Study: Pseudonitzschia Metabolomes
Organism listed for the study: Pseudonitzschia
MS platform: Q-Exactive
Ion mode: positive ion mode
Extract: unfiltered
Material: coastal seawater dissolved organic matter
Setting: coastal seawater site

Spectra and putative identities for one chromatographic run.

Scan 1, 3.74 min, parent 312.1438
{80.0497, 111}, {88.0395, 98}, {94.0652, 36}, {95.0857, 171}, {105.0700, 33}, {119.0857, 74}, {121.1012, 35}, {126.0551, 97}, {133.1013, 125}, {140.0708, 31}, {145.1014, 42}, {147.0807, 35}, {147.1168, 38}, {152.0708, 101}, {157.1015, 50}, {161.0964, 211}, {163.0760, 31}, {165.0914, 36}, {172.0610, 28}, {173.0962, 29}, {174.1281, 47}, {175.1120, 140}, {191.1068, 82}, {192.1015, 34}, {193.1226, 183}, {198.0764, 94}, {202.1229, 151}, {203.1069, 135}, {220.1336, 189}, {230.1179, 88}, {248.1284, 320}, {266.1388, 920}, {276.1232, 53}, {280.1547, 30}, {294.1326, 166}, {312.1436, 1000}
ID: Level 2: 3-Pyrrolidineacetic acid, 2-carboxy-4-[(1Z,3E,5R)-5-carboxy-1-methyl-1,3-hexadien-1-yl]-, (2S,3S,4S)- | C15H21NO6 | [M+H]+ | CC(=CC=CC(C)C(=O)O)C1CNC(C(=O)O)C1CC(=O)O Isomers are not excluded.
Peaks:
  m/z 80.0497 C5H6N+
  m/z 88.0395 C3H6NO2+
  m/z 94.0652 C6H8N+
  m/z 95.0857 C7H11+
  m/z 105.0700 C8H9+
  m/z 119.0857 C9H11+
  m/z 121.1012 C9H13+
  m/z 126.0551 C6H8NO2+
  m/z 133.1013 C10H13+
  m/z 140.0708 C7H10NO2+
  m/z 145.1014 C11H13+
  m/z 147.0807 C10H11O+
  m/z 147.1168 C11H15+
  m/z 152.0708 C8H10NO2+
  m/z 157.1015 C12H13+
  m/z 161.0964 C11H13O+
  m/z 163.0760 C10H11O2+
  m/z 165.0914 C10H13O2+
  m/z 172.0610 C7H10NO4+ from *C1CNC(C(=O)O)C1CC(=O)O
  m/z 173.0962 C12H13O+
  m/z 174.1281 C12H16N+
  m/z 175.1120 C12H15O+
  m/z 191.1068 C12H15O2+
  m/z 192.1015 C11H14NO2+
  m/z 193.1226 C12H17O2+
  m/z 198.0764 C9H12NO4+
  m/z 202.1229 C13H16NO+
  m/z 203.1069 C13H15O2+
  m/z 220.1336 C13H18NO2+ (loss of C2H4O4)
  m/z 230.1179 C14H16NO2+ (loss of CH6O4)
  m/z 248.1284 C14H18NO3+ (loss of CH2O2 + H2O)
  m/z 266.1388 C14H20NO4+ (loss of CH2O2)
  m/z 276.1232 C15H18NO4+ (loss of 2 H2O)
  m/z 312.1436 C15H22NO6+ precursor

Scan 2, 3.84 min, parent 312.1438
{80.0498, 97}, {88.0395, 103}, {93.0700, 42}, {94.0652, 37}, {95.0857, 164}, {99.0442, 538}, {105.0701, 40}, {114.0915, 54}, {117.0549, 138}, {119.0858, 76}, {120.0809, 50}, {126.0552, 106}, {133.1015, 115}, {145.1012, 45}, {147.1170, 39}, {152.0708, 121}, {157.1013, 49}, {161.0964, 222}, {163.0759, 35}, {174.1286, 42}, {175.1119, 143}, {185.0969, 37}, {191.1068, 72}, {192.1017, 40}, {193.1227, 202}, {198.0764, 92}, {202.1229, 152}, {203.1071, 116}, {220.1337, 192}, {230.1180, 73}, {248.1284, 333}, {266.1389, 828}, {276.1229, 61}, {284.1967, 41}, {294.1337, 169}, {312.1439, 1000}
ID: Neutral formula C15H21NO6 ([M+H]+); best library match 3-Pyrrolidineacetic acid, 2-carboxy-4-[(1Z,3E,5R)-5-carboxy-1-methyl-1,3-hexadien-1-yl]-, (2S,3S,4S)-, SMILES CC(=CC=CC(C)C(=O)O)C1CNC(C(=O)O)C1CC(=O)O.
Peaks:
  m/z 80.0498 C5H6N+
  m/z 88.0395 C3H6NO2+
  m/z 93.0700 C7H9+
  m/z 94.0652 C6H8N+
  m/z 95.0857 C7H11+
  m/z 105.0701 C8H9+
  m/z 119.0858 C9H11+
  m/z 126.0552 C6H8NO2+
  m/z 133.1015 C10H13+
  m/z 145.1012 C11H13+
  m/z 147.1170 C11H15+
  m/z 152.0708 C8H10NO2+
  m/z 157.1013 C12H13+
  m/z 161.0964 C11H13O+
  m/z 163.0759 C10H11O2+
  m/z 174.1286 C12H16N+
  m/z 175.1119 C12H15O+
  m/z 185.0969 C13H13O+
  m/z 191.1068 C12H15O2+
  m/z 192.1017 C11H14NO2+
  m/z 193.1227 C12H17O2+
  m/z 198.0764 C9H12NO4+
  m/z 202.1229 C13H16NO+
  m/z 203.1071 C13H15O2+
  m/z 220.1337 C13H18NO2+ (loss of C2H4O4)
  m/z 230.1180 C14H16NO2+ (loss of CH6O4)
  m/z 248.1284 C14H18NO3+ (loss of CH2O2 + H2O)
  m/z 266.1389 C14H20NO4+ (loss of CH2O2)
  m/z 276.1229 C15H18NO4+ (loss of 2 H2O)
  m/z 294.1337 C15H20NO5+ (loss of H2O)
  m/z 312.1439 C15H22NO6+ precursor

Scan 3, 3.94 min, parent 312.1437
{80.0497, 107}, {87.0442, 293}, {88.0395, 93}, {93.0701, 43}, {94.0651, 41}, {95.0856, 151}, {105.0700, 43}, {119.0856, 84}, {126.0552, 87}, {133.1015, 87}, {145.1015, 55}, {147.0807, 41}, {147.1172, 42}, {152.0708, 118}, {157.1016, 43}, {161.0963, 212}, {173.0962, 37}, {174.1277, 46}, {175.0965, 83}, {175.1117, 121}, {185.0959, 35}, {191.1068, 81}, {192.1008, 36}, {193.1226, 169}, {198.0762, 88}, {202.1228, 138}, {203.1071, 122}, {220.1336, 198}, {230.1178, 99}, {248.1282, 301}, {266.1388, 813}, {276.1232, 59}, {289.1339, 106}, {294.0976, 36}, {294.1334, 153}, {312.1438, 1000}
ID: [M+H]+ of 3-Pyrrolidineacetic acid, 2-carboxy-4-[(1Z,3E,5R)-5-carboxy-1-methyl-1,3-hexadien-1-yl]-, (2S,3S,4S)- (C15H21NO6); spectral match. CC(=CC=CC(C)C(=O)O)C1CNC(C(=O)O)C1CC(=O)O No standard was run, so an isomer is possible.
Peaks:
  m/z 80.0497 C5H6N+
  m/z 88.0395 C3H6NO2+
  m/z 93.0701 C7H9+
  m/z 94.0651 C6H8N+
  m/z 95.0856 C7H11+
  m/z 105.0700 C8H9+
  m/z 119.0856 C9H11+
  m/z 126.0552 C6H8NO2+
  m/z 133.1015 C10H13+
  m/z 145.1015 C11H13+
  m/z 147.0807 C10H11O+
  m/z 147.1172 C11H15+
  m/z 152.0708 C8H10NO2+
  m/z 157.1016 C12H13+
  m/z 161.0963 C11H13O+
  m/z 173.0962 C12H13O+
  m/z 174.1277 C12H16N+
  m/z 175.1117 C12H15O+
  m/z 185.0959 C13H13O+
  m/z 191.1068 C12H15O2+
  m/z 193.1226 C12H17O2+
  m/z 198.0762 C9H12NO4+
  m/z 202.1228 C13H16NO+
  m/z 203.1071 C13H15O2+
  m/z 220.1336 C13H18NO2+ (loss of C2H4O4)
  m/z 230.1178 C14H16NO2+ (loss of CH6O4)
  m/z 248.1282 C14H18NO3+ (loss of CH2O2 + H2O)
  m/z 266.1388 C14H20NO4+ (loss of CH2O2)
  m/z 276.1232 C15H18NO4+ (loss of 2 H2O)
  m/z 294.1334 C15H20NO5+ (loss of H2O)
  m/z 312.1438 C15H22NO6+ precursor

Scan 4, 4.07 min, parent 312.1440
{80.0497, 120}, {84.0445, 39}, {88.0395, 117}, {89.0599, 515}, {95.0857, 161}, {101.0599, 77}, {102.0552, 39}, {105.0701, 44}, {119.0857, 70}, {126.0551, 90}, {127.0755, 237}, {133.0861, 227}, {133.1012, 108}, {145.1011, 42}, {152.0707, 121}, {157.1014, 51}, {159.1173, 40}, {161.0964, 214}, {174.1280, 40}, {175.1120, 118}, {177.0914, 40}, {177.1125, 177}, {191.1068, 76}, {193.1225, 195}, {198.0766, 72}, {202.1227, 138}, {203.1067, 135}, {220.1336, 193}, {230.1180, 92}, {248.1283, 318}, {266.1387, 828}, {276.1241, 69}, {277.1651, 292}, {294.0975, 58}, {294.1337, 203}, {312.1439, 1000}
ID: [M+H]+ of C15H21NO6. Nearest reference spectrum 3-Pyrrolidineacetic acid, 2-carboxy-4-[(1Z,3E,5R)-5-carboxy-1-methyl-1,3-hexadien-1-yl]-, (2S,3S,4S)-, CC(=CC=CC(C)C(=O)O)C1CNC(C(=O)O)C1CC(=O)O; the fit is partial, so an isomer is as likely.
Peaks:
  m/z 80.0497 C5H6N+
  m/z 88.0395 C3H6NO2+
  m/z 95.0857 C7H11+
  m/z 105.0701 C8H9+
  m/z 119.0857 C9H11+
  m/z 126.0551 C6H8NO2+
  m/z 133.1012 C10H13+
  m/z 145.1011 C11H13+
  m/z 152.0707 C8H10NO2+
  m/z 157.1014 C12H13+
  m/z 159.1173 C12H15+
  m/z 161.0964 C11H13O+
  m/z 174.1280 C12H16N+
  m/z 175.1120 C12H15O+
  m/z 177.0914 C11H13O2+
  m/z 191.1068 C12H15O2+
  m/z 193.1225 C12H17O2+
  m/z 198.0766 C9H12NO4+
  m/z 202.1227 C13H16NO+
  m/z 203.1067 C13H15O2+
  m/z 220.1336 C13H18NO2+ (loss of C2H4O4)
  m/z 230.1180 C14H16NO2+ (loss of CH6O4)
  m/z 248.1283 C14H18NO3+ (loss of CH2O2 + H2O)
  m/z 266.1387 C14H20NO4+ (loss of CH2O2)
  m/z 276.1241 C15H18NO4+ (loss of 2 H2O)
  m/z 294.1337 C15H20NO5+ (loss of H2O)
  m/z 312.1439 C15H22NO6+ precursor

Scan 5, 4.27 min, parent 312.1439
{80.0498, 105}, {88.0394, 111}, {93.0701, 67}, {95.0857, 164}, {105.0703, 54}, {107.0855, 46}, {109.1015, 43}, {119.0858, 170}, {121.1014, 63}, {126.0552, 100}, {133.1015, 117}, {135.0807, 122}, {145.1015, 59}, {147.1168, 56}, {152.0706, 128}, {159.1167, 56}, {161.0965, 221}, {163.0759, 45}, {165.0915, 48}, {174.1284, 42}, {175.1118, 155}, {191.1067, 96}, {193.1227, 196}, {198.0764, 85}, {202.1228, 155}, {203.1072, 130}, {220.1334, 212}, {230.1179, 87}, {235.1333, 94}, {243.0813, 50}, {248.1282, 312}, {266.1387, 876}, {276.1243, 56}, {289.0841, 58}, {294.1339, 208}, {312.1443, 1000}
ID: Neutral formula C15H21NO6 ([M+H]+); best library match 3-Pyrrolidineacetic acid, 2-carboxy-4-[(1Z,3E,5R)-5-carboxy-1-methyl-1,3-hexadien-1-yl]-, (2S,3S,4S)-, SMILES CC(=CC=CC(C)C(=O)O)C1CNC(C(=O)O)C1CC(=O)O. Stereochemistry is not determined.
Peaks:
  m/z 80.0498 C5H6N+
  m/z 88.0394 C3H6NO2+
  m/z 93.0701 C7H9+
  m/z 95.0857 C7H11+
  m/z 105.0703 C8H9+
  m/z 119.0858 C9H11+
  m/z 121.1014 C9H13+
  m/z 126.0552 C6H8NO2+
  m/z 133.1015 C10H13+
  m/z 145.1015 C11H13+
  m/z 147.1168 C11H15+
  m/z 152.0706 C8H10NO2+
  m/z 161.0965 C11H13O+
  m/z 163.0759 C10H11O2+
  m/z 165.0915 C10H13O2+
  m/z 174.1284 C12H16N+
  m/z 175.1118 C12H15O+
  m/z 191.1067 C12H15O2+
  m/z 193.1227 C12H17O2+
  m/z 198.0764 C9H12NO4+
  m/z 202.1228 C13H16NO+
  m/z 203.1072 C13H15O2+
  m/z 220.1334 C13H18NO2+ (loss of C2H4O4)
  m/z 230.1179 C14H16NO2+ (loss of CH6O4)
  m/z 248.1282 C14H18NO3+ (loss of CH2O2 + H2O)
  m/z 266.1387 C14H20NO4+ (loss of CH2O2)
  m/z 276.1243 C15H18NO4+ (loss of 2 H2O)
  m/z 294.1339 C15H20NO5+ (loss of H2O)
  m/z 312.1443 C15H22NO6+ precursor

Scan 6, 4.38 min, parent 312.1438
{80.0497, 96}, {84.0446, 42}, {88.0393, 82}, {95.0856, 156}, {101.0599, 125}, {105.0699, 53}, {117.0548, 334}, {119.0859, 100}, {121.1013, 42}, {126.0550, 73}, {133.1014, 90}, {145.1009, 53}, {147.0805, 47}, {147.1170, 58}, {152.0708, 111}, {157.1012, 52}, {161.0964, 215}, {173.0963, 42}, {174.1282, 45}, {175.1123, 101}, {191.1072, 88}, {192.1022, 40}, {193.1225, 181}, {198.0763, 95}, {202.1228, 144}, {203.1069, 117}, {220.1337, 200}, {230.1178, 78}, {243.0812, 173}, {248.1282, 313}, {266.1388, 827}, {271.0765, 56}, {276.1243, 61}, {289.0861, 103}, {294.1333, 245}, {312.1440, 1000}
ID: Formula C15H21NO6, ion [M+H]+. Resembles 3-Pyrrolidineacetic acid, 2-carboxy-4-[(1Z,3E,5R)-5-carboxy-1-methyl-1,3-hexadien-1-yl]-, (2S,3S,4S)- (CC(=CC=CC(C)C(=O)O)C1CNC(C(=O)O)C1CC(=O)O) but not peak for peak; possibly an isomer.
Peaks:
  m/z 80.0497 C5H6N+
  m/z 88.0393 C3H6NO2+
  m/z 95.0856 C7H11+
  m/z 105.0699 C8H9+
  m/z 119.0859 C9H11+
  m/z 121.1013 C9H13+
  m/z 126.0550 C6H8NO2+
  m/z 133.1014 C10H13+
  m/z 145.1009 C11H13+
  m/z 147.0805 C10H11O+
  m/z 147.1170 C11H15+
  m/z 152.0708 C8H10NO2+
  m/z 157.1012 C12H13+
  m/z 161.0964 C11H13O+
  m/z 173.0963 C12H13O+
  m/z 174.1282 C12H16N+
  m/z 175.1123 C12H15O+
  m/z 191.1072 C12H15O2+
  m/z 192.1022 C11H14NO2+
  m/z 193.1225 C12H17O2+
  m/z 198.0763 C9H12NO4+
  m/z 202.1228 C13H16NO+
  m/z 203.1069 C13H15O2+
  m/z 220.1337 C13H18NO2+ (loss of C2H4O4)
  m/z 230.1178 C14H16NO2+ (loss of CH6O4)
  m/z 248.1282 C14H18NO3+ (loss of CH2O2 + H2O)
  m/z 266.1388 C14H20NO4+ (loss of CH2O2)
  m/z 276.1243 C15H18NO4+ (loss of 2 H2O)
  m/z 294.1333 C15H20NO5+ (loss of H2O)
  m/z 312.1440 C15H22NO6+ precursor

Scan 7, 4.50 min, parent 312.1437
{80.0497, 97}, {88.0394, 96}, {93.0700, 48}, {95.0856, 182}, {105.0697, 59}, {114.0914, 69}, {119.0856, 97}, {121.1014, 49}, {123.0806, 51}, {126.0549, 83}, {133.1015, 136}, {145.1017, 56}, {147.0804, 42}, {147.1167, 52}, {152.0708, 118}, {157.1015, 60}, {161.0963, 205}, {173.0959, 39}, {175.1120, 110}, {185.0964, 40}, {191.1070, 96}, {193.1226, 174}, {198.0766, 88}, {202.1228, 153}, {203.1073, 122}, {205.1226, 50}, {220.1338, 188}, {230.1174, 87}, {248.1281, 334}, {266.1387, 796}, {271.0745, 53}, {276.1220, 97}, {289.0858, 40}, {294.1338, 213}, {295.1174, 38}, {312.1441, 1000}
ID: [M+H]+ of 3-Pyrrolidineacetic acid, 2-carboxy-4-[(1Z,3E,5R)-5-carboxy-1-methyl-1,3-hexadien-1-yl]-, (2S,3S,4S)- (C15H21NO6); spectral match. CC(=CC=CC(C)C(=O)O)C1CNC(C(=O)O)C1CC(=O)O.
Peaks:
  m/z 80.0497 C5H6N+
  m/z 88.0394 C3H6NO2+
  m/z 93.0700 C7H9+
  m/z 95.0856 C7H11+
  m/z 105.0697 C8H9+
  m/z 119.0856 C9H11+
  m/z 121.1014 C9H13+
  m/z 126.0549 C6H8NO2+
  m/z 133.1015 C10H13+
  m/z 145.1017 C11H13+
  m/z 147.0804 C10H11O+
  m/z 147.1167 C11H15+
  m/z 152.0708 C8H10NO2+
  m/z 157.1015 C12H13+
  m/z 161.0963 C11H13O+
  m/z 173.0959 C12H13O+
  m/z 175.1120 C12H15O+
  m/z 185.0964 C13H13O+
  m/z 191.1070 C12H15O2+
  m/z 193.1226 C12H17O2+
  m/z 198.0766 C9H12NO4+
  m/z 202.1228 C13H16NO+
  m/z 203.1073 C13H15O2+
  m/z 220.1338 C13H18NO2+ (loss of C2H4O4)
  m/z 230.1174 C14H16NO2+ (loss of CH6O4)
  m/z 248.1281 C14H18NO3+ (loss of CH2O2 + H2O)
  m/z 266.1387 C14H20NO4+ (loss of CH2O2)
  m/z 294.1338 C15H20NO5+ (loss of H2O)
  m/z 312.1441 C15H22NO6+ precursor

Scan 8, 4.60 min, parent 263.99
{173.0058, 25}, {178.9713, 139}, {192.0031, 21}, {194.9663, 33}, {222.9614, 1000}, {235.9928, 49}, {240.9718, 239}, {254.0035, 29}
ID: Not annotated.

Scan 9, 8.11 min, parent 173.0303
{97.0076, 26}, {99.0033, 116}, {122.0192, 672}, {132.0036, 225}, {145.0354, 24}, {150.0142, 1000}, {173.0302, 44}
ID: No confident match or formula.

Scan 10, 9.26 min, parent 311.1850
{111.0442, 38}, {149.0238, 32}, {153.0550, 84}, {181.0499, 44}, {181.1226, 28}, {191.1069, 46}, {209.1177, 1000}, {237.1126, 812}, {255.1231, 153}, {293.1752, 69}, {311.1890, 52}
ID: [M+Na]+, C18H26NO2, CC(C)[N+](C)(C)CC(O)COc1cccc2ccccc12, pranolium [level 2].
Peaks:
  m/z 111.0442 C6H7O2+
  m/z 181.1226 C11H17O2+
  m/z 191.1069 C12H15O2+
  m/z 209.1177 C13H16NNa+•
  m/z 237.1126 C14H16NNaO+•
  m/z 255.1231 C14H18NNaO2+•
  m/z 311.1890 C18H26NNaO2+ precursor

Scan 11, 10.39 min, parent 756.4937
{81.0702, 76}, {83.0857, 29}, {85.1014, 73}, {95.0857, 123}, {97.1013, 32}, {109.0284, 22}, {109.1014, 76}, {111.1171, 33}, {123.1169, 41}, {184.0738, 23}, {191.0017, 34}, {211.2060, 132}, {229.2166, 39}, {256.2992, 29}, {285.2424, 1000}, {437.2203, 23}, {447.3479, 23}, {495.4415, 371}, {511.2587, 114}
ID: Lipid: SQDG 14:0_14:0 (C37H70O12S, [M+NH4]+).
Peaks:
  m/z 81.0702 C6H9+
  m/z 85.1014 C6H13+
  m/z 95.0857 C7H11+
  m/z 109.1014 C8H13+
  m/z 123.1169 C9H15+
  m/z 211.2060 C14H27O+
  m/z 285.2424 C17H33O3+
  m/z 495.4415 C31H59O4+
  m/z 511.2587 C23H43O10S+

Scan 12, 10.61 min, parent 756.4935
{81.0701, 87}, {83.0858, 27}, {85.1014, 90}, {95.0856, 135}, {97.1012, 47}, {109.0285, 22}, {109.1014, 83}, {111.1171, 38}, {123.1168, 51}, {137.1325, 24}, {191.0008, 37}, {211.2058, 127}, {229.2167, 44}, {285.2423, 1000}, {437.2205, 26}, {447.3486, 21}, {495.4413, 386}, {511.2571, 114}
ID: Fragments are those of a sulfoquinovosyldiacylglycerol. Mass fits SQDG 14:0_14:0, C37H70O12S, as [M+NH4]+.
Peaks:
  m/z 81.0701 C6H9+
  m/z 85.1014 C6H13+
  m/z 95.0856 C7H11+
  m/z 97.1012 C7H13+
  m/z 109.1014 C8H13+
  m/z 123.1168 C9H15+
  m/z 211.2058 C14H27O+
  m/z 229.2167 C14H29O2+
  m/z 285.2423 C17H33O3+
  m/z 495.4413 C31H59O4+
  m/z 511.2571 C23H43O10S+

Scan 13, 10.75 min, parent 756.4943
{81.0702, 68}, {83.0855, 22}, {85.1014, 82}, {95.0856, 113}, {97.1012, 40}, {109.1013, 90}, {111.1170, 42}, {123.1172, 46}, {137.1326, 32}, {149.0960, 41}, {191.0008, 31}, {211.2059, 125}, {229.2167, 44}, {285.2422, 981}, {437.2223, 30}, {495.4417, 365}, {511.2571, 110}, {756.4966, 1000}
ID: Lipid: SQDG 14:0_14:0 (C37H70O12S, [M+NH4]+). The spectrum gives chain length, not branching or attachment site.
Peaks:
  m/z 81.0702 C6H9+
  m/z 85.1014 C6H13+
  m/z 95.0856 C7H11+
  m/z 97.1012 C7H13+
  m/z 109.1013 C8H13+
  m/z 111.1170 C8H15+
  m/z 123.1172 C9H15+
  m/z 149.0960 C10H13O+
  m/z 211.2059 C14H27O+
  m/z 229.2167 C14H29O2+
  m/z 285.2422 C17H33O3+
  m/z 495.4417 C31H59O4+
  m/z 511.2571 C23H43O10S+
  m/z 756.4966 C37H74NO12S+ precursor

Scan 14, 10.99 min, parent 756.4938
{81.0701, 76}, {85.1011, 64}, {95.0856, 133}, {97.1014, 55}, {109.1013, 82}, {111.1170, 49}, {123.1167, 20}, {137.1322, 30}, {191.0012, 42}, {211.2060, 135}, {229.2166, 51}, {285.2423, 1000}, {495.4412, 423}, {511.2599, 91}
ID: Lipid: SQDG 14:0_14:0 (C37H70O12S, [M+NH4]+). The spectrum gives chain length, not branching or attachment site.
Peaks:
  m/z 81.0701 C6H9+
  m/z 85.1011 C6H13+
  m/z 95.0856 C7H11+
  m/z 97.1014 C7H13+
  m/z 109.1013 C8H13+
  m/z 111.1170 C8H15+
  m/z 191.0012 C6H7O5S+
  m/z 211.2060 C14H27O+
  m/z 229.2166 C14H29O2+
  m/z 285.2423 C17H33O3+
  m/z 495.4412 C31H59O4+

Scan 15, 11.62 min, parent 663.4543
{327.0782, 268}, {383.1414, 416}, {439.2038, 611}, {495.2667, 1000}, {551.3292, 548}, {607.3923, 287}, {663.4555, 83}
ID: [M+H]+, C42H63O4P, CC(C)(C)c1ccc(OP(=O)(Oc2ccc(C(C)(C)C)cc2C(C)(C)C)Oc2ccc(C(C)(C)C)cc2C(C)(C)C)c(C(C)(C)C)c1, Tris(2,4-di-tert-butylphenyl)phosphate [level 2].
Peaks:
  m/z 383.1414 C22H24O4P+
  m/z 439.2038 C26H32O4P+
  m/z 495.2667 C30H40O4P+
  m/z 551.3292 C34H48O4P+
  m/z 607.3923 C38H56O4P+ (loss of C4H8)
  m/z 663.4555 C42H64O4P+ precursor

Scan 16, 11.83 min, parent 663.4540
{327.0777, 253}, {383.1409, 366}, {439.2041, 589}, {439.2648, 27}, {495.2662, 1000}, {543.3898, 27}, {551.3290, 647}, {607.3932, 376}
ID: Tris(2,4-di-tert-butylphenyl)phosphate, C42H63O4P, [M+H]+, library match (level 2). SMILES CC(C)(C)c1ccc(OP(=O)(Oc2ccc(C(C)(C)C)cc2C(C)(C)C)Oc2ccc(C(C)(C)C)cc2C(C)(C)C)c(C(C)(C)C)c1.
Peaks:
  m/z 383.1409 C22H24O4P+
  m/z 439.2041 C26H32O4P+
  m/z 495.2662 C30H40O4P+
  m/z 551.3290 C34H48O4P+
  m/z 607.3932 C38H56O4P+ (loss of C4H8)
